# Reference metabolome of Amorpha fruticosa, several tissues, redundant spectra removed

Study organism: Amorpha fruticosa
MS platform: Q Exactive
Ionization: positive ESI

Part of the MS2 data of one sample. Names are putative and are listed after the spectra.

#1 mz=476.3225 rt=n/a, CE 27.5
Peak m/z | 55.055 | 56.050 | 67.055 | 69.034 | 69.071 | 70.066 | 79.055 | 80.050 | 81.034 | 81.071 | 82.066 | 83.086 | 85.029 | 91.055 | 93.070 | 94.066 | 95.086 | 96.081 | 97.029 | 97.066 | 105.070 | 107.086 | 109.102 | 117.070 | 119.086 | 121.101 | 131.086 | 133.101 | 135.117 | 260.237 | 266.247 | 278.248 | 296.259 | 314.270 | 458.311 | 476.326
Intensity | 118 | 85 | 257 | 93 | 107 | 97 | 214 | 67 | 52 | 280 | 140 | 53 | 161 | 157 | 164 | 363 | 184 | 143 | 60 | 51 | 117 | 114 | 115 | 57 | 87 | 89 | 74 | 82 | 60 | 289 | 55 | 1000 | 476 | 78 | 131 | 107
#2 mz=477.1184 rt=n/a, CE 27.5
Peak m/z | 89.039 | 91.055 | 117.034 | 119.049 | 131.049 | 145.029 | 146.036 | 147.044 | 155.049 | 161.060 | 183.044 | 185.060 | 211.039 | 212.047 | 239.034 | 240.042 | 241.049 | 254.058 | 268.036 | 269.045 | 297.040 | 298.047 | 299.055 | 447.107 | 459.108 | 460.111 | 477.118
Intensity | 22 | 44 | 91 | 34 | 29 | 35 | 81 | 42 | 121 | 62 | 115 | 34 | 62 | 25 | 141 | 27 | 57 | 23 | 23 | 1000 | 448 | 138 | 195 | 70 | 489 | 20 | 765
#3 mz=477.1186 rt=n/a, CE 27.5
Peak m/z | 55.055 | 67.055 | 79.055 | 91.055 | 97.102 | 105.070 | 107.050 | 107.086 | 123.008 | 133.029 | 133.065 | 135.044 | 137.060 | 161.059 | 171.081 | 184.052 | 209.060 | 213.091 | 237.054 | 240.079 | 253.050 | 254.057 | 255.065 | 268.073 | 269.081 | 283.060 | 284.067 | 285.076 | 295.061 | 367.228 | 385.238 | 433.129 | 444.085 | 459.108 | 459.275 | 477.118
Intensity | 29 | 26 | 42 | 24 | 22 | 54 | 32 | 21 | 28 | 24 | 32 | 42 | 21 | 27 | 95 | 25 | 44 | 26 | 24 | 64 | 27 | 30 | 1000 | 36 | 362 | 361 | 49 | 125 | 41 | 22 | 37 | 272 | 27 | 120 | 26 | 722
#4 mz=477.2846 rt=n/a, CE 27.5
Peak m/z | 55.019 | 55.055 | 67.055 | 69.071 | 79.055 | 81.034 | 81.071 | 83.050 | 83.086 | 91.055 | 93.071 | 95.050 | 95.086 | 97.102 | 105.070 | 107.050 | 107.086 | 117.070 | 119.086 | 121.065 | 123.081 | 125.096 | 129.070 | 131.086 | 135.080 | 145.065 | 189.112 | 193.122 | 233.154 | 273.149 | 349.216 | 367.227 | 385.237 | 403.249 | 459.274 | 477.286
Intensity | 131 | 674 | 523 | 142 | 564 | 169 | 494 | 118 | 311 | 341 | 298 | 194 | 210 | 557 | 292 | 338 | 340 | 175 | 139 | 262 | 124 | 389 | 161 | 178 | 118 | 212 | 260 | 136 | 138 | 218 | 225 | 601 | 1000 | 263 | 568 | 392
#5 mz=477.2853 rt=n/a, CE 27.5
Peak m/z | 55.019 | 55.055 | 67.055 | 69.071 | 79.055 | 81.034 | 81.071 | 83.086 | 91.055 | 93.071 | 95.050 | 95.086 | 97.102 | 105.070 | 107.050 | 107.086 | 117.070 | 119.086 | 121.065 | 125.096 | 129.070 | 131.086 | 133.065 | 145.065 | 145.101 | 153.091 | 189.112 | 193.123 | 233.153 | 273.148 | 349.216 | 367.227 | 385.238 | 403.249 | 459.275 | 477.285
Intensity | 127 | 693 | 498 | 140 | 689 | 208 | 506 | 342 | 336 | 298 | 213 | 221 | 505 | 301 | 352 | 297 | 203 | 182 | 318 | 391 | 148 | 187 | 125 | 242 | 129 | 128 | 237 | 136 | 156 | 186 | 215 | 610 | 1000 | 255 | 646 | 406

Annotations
1 (476.3225): C24H46NO8+; most likely C24H45NO8 as [M+H]+. No structure assigned. (p = 0.97).
Peak assignments: 55.055 C4H7+; 56.050 C3H6N+; 67.055 C5H7+; 69.034 C4H5O+; 69.071 C5H9+; 70.066 C4H8N+; 79.055 C6H7+; 80.050 C5H6N+; 81.034 C5H5O+; 81.071 C6H9+; 82.066 C5H8N+; 83.086 C6H11+; 85.029 C4H5O2+; 91.055 C7H7+; 93.070 C7H9+; 94.066 C6H8N+; 95.086 C7H11+; 96.081 C6H10N+; 97.029 C5H5O2+; 97.066 C6H9O+; 105.070 C8H9+; 107.086 C8H11+; 109.102 C8H13+; 117.070 C9H9+; 119.086 C9H11+; 121.101 C9H13+; 131.086 C10H11+; 133.101 C10H13+; 135.117 C10H15+; 260.237 C18H30N+; 278.248 C18H32NO+ (C6H14O7 lost); 296.259 C18H34NO2+ (C6H12O6 lost); 314.270 C18H36NO3+ (C6H10O5 lost); 458.311 C24H44NO7+ (H2O lost); 476.326 precursor
2 (477.1184): Composition C26H21O9+; not identified further. Likely class: Isoflavonoids.
Peak assignments: 91.055 C7H7+; 117.034 C8H5O+; 147.044 C9H7O2+; 155.049 C11H7O+; 161.060 C10H9O2+; 183.044 C12H7O2+; 211.039 C13H7O3+; 241.049 C14H9O4+; 269.045 C15H9O5+; 297.040 C16H9O6+ (C10H12O3 lost); 298.047 C16H10O6+•; 299.055 C16H11O6+ (C10H10O3 lost); 459.108 C26H19O8+ (H2O lost); 477.118 precursor
3 (477.1186): Composition C26H21O9+; not identified further. (p = 0.99).
Peak assignments: 79.055 C6H7+; 105.070 C8H9+; 135.044 C8H7O2+; 171.081 C12H11O+; 209.060 C14H9O2+; 255.065 C15H11O4+; 269.081 C16H13O4+; 283.060 C16H11O5+ (C10H10O4 lost); 285.076 C16H13O5+ (C10H8O4 lost); 295.061 C17H11O5+ (C9H10O4 lost); 433.129 C25H21O7+ (CO2 lost); 459.108 C26H19O8+ (H2O lost); 477.118 precursor
4 (477.2846): Composition C27H41O7+; not identified further.
Peak assignments: 55.019 C3H3O+; 55.055 C4H7+; 67.055 C5H7+; 69.071 C5H9+; 79.055 C6H7+; 81.034 C5H5O+; 81.071 C6H9+; 83.050 C5H7O+; 83.086 C6H11+; 91.055 C7H7+; 93.071 C7H9+; 95.050 C6H7O+; 95.086 C7H11+; 97.102 C7H13+; 105.070 C8H9+; 107.050 C7H7O+; 107.086 C8H11+; 117.070 C9H9+; 119.086 C9H11+; 121.065 C8H9O+; 123.081 C8H11O+; 125.096 C8H13O+; 129.070 C10H9+; 131.086 C10H11+; 135.080 C9H11O+; 145.065 C10H9O+; 189.112 C9H17O4+; 193.122 C12H17O2+; 233.154 C15H21O2+; 273.149 C17H21O3+; 349.216 C24H29O2+ (C3H12O5 lost); 367.227 C24H31O3+ (C3H10O4 lost); 385.237 C24H33O4+ (C3H8O3 lost); 403.249 C24H35O5+ (C3H6O2 lost); 459.274 C27H39O6+ (H2O lost); 477.286 precursor
5 (477.2853): Composition C27H41O7+; not identified further. (p = 0.95).
Peak assignments: 55.019 C3H3O+; 55.055 C4H7+; 67.055 C5H7+; 69.071 C5H9+; 79.055 C6H7+; 81.034 C5H5O+; 81.071 C6H9+; 83.086 C6H11+; 91.055 C7H7+; 93.071 C7H9+; 95.050 C6H7O+; 95.086 C7H11+; 97.102 C7H13+; 105.070 C8H9+; 107.050 C7H7O+; 107.086 C8H11+; 117.070 C9H9+; 119.086 C9H11+; 121.065 C8H9O+; 125.096 C8H13O+; 129.070 C10H9+; 131.086 C10H11+; 133.065 C9H9O+; 145.065 C10H9O+; 145.101 C11H13+; 153.091 C9H13O2+; 189.112 C9H17O4+; 193.123 C12H17O2+; 233.153 C15H21O2+; 349.216 C24H29O2+ (C3H12O5 lost); 367.227 C24H31O3+ (C3H10O4 lost); 385.238 C24H33O4+ (C3H8O3 lost); 403.249 C24H35O5+ (C3H6O2 lost); 459.275 C27H39O6+ (H2O lost); 477.285 precursor
